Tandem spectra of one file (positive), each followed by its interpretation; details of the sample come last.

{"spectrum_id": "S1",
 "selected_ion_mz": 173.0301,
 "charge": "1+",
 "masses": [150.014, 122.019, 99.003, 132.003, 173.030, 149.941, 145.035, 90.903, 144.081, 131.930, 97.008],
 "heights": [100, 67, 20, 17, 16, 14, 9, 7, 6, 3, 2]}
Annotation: No confident match or formula. Retention 4.7 min.

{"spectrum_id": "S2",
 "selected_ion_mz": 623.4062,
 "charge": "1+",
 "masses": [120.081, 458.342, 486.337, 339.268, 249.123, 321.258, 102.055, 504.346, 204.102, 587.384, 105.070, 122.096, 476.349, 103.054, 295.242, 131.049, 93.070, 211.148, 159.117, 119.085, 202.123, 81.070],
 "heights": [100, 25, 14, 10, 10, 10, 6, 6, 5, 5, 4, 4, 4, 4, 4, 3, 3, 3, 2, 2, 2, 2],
 "annotation": ["C8H10N+", "C32H44NO+", "C33H44NO2+", "C24H35O+", "C13H17N2O3+", "C24H33+", "C4H8NO2+", "C33H46NO3+", "C12H14NO2+", "C37H51N2O4+ (loss of 2 H2O)", "C8H9+", "C8H12N+", "", "C8H7+", "", "", "", "", "", "", "", ""]}
Annotation: The ion is C37H55N2O6+. Likely class: Steroids and steroid derivatives. Retention 4.8 min.

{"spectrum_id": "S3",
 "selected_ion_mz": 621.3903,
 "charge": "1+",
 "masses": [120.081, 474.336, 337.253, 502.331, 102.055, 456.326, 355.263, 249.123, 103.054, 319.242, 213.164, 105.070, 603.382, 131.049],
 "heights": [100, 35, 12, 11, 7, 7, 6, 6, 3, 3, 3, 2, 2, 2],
 "annotation": ["C8H10N+", "C32H44NO2+", "C24H33O+", "C33H44NO3+", "C4H8NO2+", "C32H42NO+", "C24H35O2+", "C13H17N2O3+", "", "", "", "", "", ""]}
Annotation: The ion is C37H53N2O6+. Retention 4.8 min.

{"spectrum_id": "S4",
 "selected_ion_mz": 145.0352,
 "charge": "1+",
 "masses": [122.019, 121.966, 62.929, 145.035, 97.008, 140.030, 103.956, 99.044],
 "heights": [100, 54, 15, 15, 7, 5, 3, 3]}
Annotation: No confident match or formula. Retention 4.9 min.

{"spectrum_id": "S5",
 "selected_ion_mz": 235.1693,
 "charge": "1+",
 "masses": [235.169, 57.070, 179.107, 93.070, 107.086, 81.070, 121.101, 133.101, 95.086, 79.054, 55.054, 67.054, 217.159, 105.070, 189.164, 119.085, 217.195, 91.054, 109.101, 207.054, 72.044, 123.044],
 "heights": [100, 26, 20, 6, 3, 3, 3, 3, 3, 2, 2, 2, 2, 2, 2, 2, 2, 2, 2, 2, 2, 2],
 "annotation": ["C15H23O2+ precursor", "C4H9+", "C11H15O2+ (loss of C4H8)", "C7H9+", "C8H11+", "C6H9+", "C9H13+", "C10H13+", "C7H11+", "C6H7+", "C4H7+", "C5H7+", "C15H21O+ (loss of H2O)", "C8H9+", "C14H21+ (loss of CH2O2)", "C9H11+", "", "C7H7+", "C8H13+", "", "", "C7H7O2+"]}
Annotation: The ion is C15H23O2+. Retention 5.0 min.

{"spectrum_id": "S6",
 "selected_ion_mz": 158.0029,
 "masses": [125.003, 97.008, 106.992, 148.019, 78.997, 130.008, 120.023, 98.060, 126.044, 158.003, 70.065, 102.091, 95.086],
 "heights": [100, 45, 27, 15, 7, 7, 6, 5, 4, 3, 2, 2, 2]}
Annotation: Unassigned. Retention 5.0 min.

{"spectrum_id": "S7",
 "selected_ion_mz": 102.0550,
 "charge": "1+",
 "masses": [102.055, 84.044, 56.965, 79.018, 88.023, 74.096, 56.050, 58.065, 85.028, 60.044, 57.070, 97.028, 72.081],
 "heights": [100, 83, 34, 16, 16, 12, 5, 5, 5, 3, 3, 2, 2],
 "annotation": ["C4H8NO2+ precursor", "C4H6NO+ (loss of H2O)", "", "", "", "", "C3H6N+ (loss of CH2O2)", "C3H8N+ (loss of CO2)", "C4H5O2+ (loss of NH3)", "", "", "", ""]}
Annotation: The ion is C4H8NO2+. Retention 5.0 min.
Ranked candidates: .gamma.-Amino-.beta.-hydroxybutyric acid, NCC(O)CC(=O)O as [M+H-H2O]+ 0.30; O=C1CC(O)CN1 as [M+H]+ 0.06; other 0.64

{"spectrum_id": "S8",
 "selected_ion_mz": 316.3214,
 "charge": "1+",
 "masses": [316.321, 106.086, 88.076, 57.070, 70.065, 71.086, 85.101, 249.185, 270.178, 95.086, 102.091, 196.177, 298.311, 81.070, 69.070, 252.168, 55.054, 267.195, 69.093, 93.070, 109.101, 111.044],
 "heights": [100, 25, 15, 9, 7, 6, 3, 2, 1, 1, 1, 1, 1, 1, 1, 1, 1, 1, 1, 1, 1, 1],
 "annotation": ["C19H42NO2+ precursor", "", "", "C4H9+", "", "C5H11+", "C6H13+", "", "", "C7H11+", "", "", "", "", "", "", "", "", "", "", "", ""]}
Annotation: The ion is C19H42NO2+. Retention 5.1 min.

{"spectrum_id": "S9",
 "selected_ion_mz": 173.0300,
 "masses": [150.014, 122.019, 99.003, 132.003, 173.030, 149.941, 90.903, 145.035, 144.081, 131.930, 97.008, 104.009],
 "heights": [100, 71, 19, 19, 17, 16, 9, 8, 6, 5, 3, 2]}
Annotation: Unknown. Retention 5.1 min.

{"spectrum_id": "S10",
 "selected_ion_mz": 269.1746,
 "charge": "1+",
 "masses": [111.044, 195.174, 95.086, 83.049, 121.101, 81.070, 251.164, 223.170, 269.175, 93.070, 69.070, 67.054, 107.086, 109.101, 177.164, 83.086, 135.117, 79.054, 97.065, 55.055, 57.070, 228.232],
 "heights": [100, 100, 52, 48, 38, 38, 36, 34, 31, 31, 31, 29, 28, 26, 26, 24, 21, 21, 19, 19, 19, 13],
 "annotation": ["C6H7O2+", "C13H23O+ (loss of C2H2O3)", "C7H11+", "C5H7O+", "C9H13+", "C6H9+", "C15H23O3+ (loss of H2O)", "C14H23O2+ (loss of CH2O2)", "C15H25O4+ precursor", "C7H9+", "C5H9+", "C5H7+", "C8H11+", "C8H13+", "C13H21+ (loss of C2H4O4)", "C6H11+", "C10H15+", "C6H7+", "C6H9O+", "C4H7+", "C4H9+", ""]}
Annotation: The ion is C15H25O4+. Retention 5.2 min.

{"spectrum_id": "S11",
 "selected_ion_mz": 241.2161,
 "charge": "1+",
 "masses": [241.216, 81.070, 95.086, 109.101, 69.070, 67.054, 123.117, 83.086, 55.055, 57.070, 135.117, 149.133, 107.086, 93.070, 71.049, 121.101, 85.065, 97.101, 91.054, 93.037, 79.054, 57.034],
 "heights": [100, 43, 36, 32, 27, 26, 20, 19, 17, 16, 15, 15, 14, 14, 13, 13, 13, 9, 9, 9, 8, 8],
 "annotation": ["C15H29O2+ precursor", "C6H9+", "C7H11+", "C8H13+", "C5H9+", "C5H7+", "C9H15+", "C6H11+", "C4H7+", "C4H9+", "", "", "C8H11+", "C7H9+", "C4H7O+", "C9H13+", "C5H9O+", "C7H13+", "C7H7+", "", "C6H7+", "C3H5O+"]}
Annotation: The ion is C15H29O2+. Retention 5.2 min.

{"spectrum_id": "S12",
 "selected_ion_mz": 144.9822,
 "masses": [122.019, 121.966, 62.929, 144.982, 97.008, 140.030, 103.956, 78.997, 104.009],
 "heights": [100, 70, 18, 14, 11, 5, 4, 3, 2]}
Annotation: Not annotated. Retention 5.3 min.

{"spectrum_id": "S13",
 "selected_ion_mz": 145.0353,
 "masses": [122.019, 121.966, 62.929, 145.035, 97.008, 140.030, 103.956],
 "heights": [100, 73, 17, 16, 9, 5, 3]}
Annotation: Unassigned. Retention 5.3 min.

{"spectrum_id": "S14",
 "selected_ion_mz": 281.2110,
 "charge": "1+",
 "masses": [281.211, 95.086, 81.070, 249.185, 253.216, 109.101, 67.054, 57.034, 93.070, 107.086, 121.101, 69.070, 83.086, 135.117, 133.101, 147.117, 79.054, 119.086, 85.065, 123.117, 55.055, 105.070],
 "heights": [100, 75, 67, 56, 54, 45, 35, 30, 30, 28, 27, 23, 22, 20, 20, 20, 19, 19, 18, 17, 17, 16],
 "annotation": ["C17H29O3+ precursor", "C7H11+", "C6H9+", "C16H25O2+ (loss of CH4O)", "C16H29O2+ (loss of CO)", "C8H13+", "C5H7+", "C3H5O+", "C7H9+", "C8H11+", "C9H13+", "C5H9+", "C6H11+", "C10H15+", "C10H13+", "C11H15+", "C6H7+", "C9H11+", "C5H9O+", "C9H15+", "C4H7+", "C8H9+"]}
Annotation: The ion is C17H29O3+. Retention 5.4 min.

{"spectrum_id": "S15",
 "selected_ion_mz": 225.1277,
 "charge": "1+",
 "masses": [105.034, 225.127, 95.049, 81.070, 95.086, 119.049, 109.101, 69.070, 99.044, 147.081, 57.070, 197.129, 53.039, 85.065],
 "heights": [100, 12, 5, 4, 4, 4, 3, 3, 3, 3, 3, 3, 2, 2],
 "annotation": ["C7H5O+", "C16H17O+ precursor", "C6H7O+", "C6H9+", "C7H11+", "C8H7O+", "", "", "", "", "", "", "", ""]}
Annotation: C16H17O+; most likely C16H16O as [M+H]+. No structure assigned. Retention 5.4 min.

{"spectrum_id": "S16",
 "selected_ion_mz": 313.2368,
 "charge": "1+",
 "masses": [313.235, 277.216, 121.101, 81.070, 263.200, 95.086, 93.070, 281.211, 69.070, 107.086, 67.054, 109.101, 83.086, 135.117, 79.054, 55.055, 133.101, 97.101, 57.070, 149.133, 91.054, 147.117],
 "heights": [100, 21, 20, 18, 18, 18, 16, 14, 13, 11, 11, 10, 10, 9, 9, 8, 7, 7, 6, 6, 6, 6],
 "annotation": ["C18H33O4+ precursor", "C18H29O2+ (loss of 2 H2O)", "C9H13+", "C6H9+", "C17H27O2+ (loss of CH6O2)", "C7H11+", "C7H9+", "C17H29O3+ (loss of CH4O)", "C5H9+", "C8H11+", "C5H7+", "C8H13+", "C6H11+", "C10H15+", "C6H7+", "C4H7+", "C10H13+", "C7H13+", "C4H9+", "", "C7H7+", "C11H15+"]}
Annotation: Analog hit: Acaranoic acid | CCCCCCCCCCC1CC(C(=O)O)C(C)C(=O)O1 | [M+CH3OH+H]+ | delta -18.0106 | -H2O. Ion formula C18H33O4+. Treat the relationship as a lead only. Retention 5.4 min.

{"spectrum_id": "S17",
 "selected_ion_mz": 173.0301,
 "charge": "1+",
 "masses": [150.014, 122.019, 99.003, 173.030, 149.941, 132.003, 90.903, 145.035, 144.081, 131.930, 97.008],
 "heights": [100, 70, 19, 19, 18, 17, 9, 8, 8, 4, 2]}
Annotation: Not annotated. Retention 5.5 min.

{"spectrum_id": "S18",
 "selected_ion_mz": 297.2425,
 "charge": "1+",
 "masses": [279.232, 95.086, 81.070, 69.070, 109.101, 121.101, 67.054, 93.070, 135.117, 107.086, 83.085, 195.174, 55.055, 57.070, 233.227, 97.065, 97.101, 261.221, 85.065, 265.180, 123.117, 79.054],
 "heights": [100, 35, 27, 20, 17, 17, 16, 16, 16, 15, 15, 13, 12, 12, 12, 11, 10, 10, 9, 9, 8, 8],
 "annotation": ["C18H31O2+ (loss of H2O)", "C7H11+", "C6H9+", "C5H9+", "C8H13+", "C9H13+", "C5H7+", "C7H9+", "C10H15+", "C8H11+", "C6H11+", "C13H23O+", "C4H7+", "C4H9+", "C17H29+ (loss of CH2O2 + H2O)", "C6H9O+", "C7H13+", "C18H29O+ (loss of 2 H2O)", "C5H9O+", "", "C9H15+", "C6H7+"]}
Annotation: The ion is C18H33O3+. Retention 5.5 min.

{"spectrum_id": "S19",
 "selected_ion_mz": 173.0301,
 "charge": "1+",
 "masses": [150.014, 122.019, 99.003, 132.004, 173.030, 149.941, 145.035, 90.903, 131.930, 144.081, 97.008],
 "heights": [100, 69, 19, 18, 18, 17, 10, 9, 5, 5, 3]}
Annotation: Unknown. Retention 5.6 min.

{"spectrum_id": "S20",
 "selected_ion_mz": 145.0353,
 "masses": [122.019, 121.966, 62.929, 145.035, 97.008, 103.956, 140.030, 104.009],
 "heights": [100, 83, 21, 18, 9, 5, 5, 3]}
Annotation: Not annotated. Retention 5.6 min.

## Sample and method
Source given for the study: community of bacterial strains
Acquired on: Q Exactive Plus
Preparation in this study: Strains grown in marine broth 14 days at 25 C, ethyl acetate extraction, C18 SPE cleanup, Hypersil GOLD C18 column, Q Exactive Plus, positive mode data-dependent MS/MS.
Run details: method: Q Exactive Plus, C18, positive mode; setting: sponge inner cup; extract: ethyl acetate; material: bacterial culture ethyl acetate extract; medium: marine broth
Study: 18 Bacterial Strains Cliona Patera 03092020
